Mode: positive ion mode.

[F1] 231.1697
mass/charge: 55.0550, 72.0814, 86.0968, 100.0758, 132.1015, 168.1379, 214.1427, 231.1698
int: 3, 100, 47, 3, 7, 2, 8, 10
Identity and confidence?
C11H23N2O3+; most likely C11H22N2O3 as [M+H]+. No structure assigned. Likely class: Carboxylic acids and derivatives. (p = 1.00). RT 1.1 min.
Annotated peaks: 72.0814 C4H10N+ (C7H13NO3 lost); 86.0968 C5H12N+ (C6H11NO3 lost); 132.1015 C6H14NO2+ (C5H9NO lost); 214.1427 C11H20NO3+ (NH3 lost); 231.1698 C11H23N2O3+ precursor
Possible structures for C11H22N2O3 [M+H]+ (probability): Valylleucine, CC(C)CC(NC(=O)C(N)C(C)C)C(=O)O 0.15; ValylIsoleucine, CCC(C)C(NC(=O)C(N)C(C)C)C(=O)O 0.09; none of these 0.76

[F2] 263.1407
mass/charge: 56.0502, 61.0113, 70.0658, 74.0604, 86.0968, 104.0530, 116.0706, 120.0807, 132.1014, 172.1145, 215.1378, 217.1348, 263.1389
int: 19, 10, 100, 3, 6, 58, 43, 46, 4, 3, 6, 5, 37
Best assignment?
The ion is C11H23N2O3S+. Likely class: Carboxylic acids and derivatives. (p = 1.00). RT 1.1 min.
Annotated peaks: 56.0502 C3H6N+; 61.0113 C2H5S+; 70.0658 C4H8N+ (C7H15NO3S lost); 86.0968 C5H12N+ (C6H11NO3S lost); 104.0530 C4H10NS+ (C7H13NO3 lost); 116.0706 C5H10NO2+ (C6H13NOS lost); 120.0807 C8H10N+ (C3H13NO3S lost)

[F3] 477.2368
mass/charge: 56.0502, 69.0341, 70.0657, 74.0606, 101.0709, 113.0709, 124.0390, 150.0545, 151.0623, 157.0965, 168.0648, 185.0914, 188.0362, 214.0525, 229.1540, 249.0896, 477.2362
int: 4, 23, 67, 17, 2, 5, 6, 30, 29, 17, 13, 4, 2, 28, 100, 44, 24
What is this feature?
The ion is C20H37N4O7S+. (p = 0.97). RT 1.1 min.
Annotated peaks: 56.0502 C3H6N+; 69.0341 C4H5O+; 70.0657 C4H8N+; 74.0606 C3H8NO+; 113.0709 C5H9N2O+; 124.0390 C6H6NO2+; 150.0545 C8H8NO2+; 157.0965 C7H13N2O2+; 168.0648 C8H10NO3+; 229.1540 C11H21N2O3+; 477.2362 C20H37N4O7S+ precursor

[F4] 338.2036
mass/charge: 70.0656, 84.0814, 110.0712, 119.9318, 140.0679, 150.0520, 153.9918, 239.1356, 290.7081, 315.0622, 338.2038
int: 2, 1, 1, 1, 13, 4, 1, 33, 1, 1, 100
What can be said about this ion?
C15H29N3NaO4+; most likely C15H29N3O4 as [M+Na]+. No structure assigned. (p = 0.96). RT 1.1 min.
Annotated peaks: 70.0656 C4H8N+; 140.0679 C5H11NNaO2+ (C10H18N2O2 lost); 150.0520 C6H9NNaO2+ (C9H20N2O2 lost); 239.1356 C10H20N2NaO3+ (C5H9NO lost); 338.2038 C15H29N3NaO4+ precursor
Possible structures for C15H29N3O4 [M+Na]+ (probability): CC(C)C(N)C(=O)NC(C(=O)NC(C(=O)O)C(C)C)C(C)C 0.35; none of these 0.65

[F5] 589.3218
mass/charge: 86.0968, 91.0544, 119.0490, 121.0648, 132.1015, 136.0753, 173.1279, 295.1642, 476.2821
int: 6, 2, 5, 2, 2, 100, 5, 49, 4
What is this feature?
The ion is C30H45N4O8+. (p = 0.99). RT 1.1 min.
Annotated peaks: 86.0968 C5H12N+; 119.0490 C8H7O+; 136.0753 C8H10NO+; 173.1279 C8H17N2O2+; 295.1642 C15H23N2O4+
Possible structures for C15H22N2O4 [2M+H]+ (probability): H-Tyr-Leu-OH, CC(C)CC(NC(=O)C(N)Cc1ccc(O)cc1)C(=O)O 0.30; H-Tyr-Ile-OH, CCC(C)C(NC(=O)C(N)Cc1ccc(O)cc1)C(=O)O 0.27; CCCCC(NC(=O)C(N)Cc1ccc(O)cc1)C(=O)O 0.03; none of these 0.40

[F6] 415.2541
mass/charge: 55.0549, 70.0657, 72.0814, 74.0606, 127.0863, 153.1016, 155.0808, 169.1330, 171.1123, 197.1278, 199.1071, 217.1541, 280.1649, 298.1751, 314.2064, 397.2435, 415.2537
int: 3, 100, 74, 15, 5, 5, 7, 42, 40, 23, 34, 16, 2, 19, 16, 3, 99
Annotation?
C19H35N4O6+; most likely C19H34N4O6 as [M+H]+. No structure assigned. (p = 1.00). RT 1.2 min.
Annotated peaks: 70.0657 C4H8N+; 72.0814 C4H10N+; 74.0606 C3H8NO+; 127.0863 C6H11N2O+; 153.1016 C8H13N2O+; 155.0808 C7H11N2O2+; 169.1330 C9H17N2O+; 171.1123 C8H15N2O2+; 197.1278 C10H17N2O2+; 199.1071 C9H15N2O3+; 217.1541 C10H21N2O3+ (C9H14N2O3 lost); 298.1751 C14H24N3O4+ (C5H11NO2 lost); 314.2064 C15H28N3O4+ (C4H7NO2 lost); 415.2537 C19H35N4O6+ precursor
Possible structures for C19H34N4O6 [M+H]+ (probability): CC(C)C(NC(=O)C(NC(=O)C1CCCN1C(=O)C(N)C(C)O)C(C)C)C(=O)O (in silico) 0.21; none of these 0.79

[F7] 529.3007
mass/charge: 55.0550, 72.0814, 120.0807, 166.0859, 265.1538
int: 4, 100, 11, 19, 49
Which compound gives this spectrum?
The ion is C28H41N4O6+. (p = 1.00). RT 1.2 min.
Annotated peaks: 55.0550 C4H7+; 72.0814 C4H10N+; 120.0807 C8H10N+; 166.0859 C9H12NO2+; 265.1538 C14H21N2O3+
Possible structures for C14H20N2O3 [2M+H]+ (probability): Valylphenylalanine, CC(C)C(N)C(=O)NC(Cc1ccccc1)C(=O)O 0.30; none of these 0.70

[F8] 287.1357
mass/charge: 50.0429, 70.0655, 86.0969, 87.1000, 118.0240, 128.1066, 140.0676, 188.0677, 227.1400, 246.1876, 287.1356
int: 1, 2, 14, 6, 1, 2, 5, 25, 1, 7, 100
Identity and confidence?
C14H20N2NaO3+; most likely C14H20N2O3 as [M+Na]+. No structure assigned. (p = 0.96). RT 1.2 min.
Annotated peaks: 70.0655 C4H8N+; 86.0969 C5H12N+; 128.1066 C7H14NO+ (C7H6NNaO2 lost); 140.0676 C5H11NNaO2+ (C9H9NO lost); 188.0677 C9H11NNaO2+ (C5H9NO lost); 287.1356 C14H20N2NaO3+ precursor
Possible structures for C14H20N2O3 [M+Na]+ (probability): Phenylalanylvaline, CC(C)C(NC(=O)C(N)Cc1ccccc1)C(=O)O 0.14; Valylphenylalanine, CC(C)C(N)C(=O)NC(Cc1ccccc1)C(=O)O 0.11; CC(C)C(NC(=O)CNCc1ccccc1)C(=O)O 0.09; none of these 0.66

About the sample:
Instrument: Q Exactive Focus
Preparation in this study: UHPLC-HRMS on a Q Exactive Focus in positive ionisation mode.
Run details: method: UHPLC-HRMS Q Exactive Focus positive mode; run type: medium control
Title: PA M1 PA14 dataset workshop material
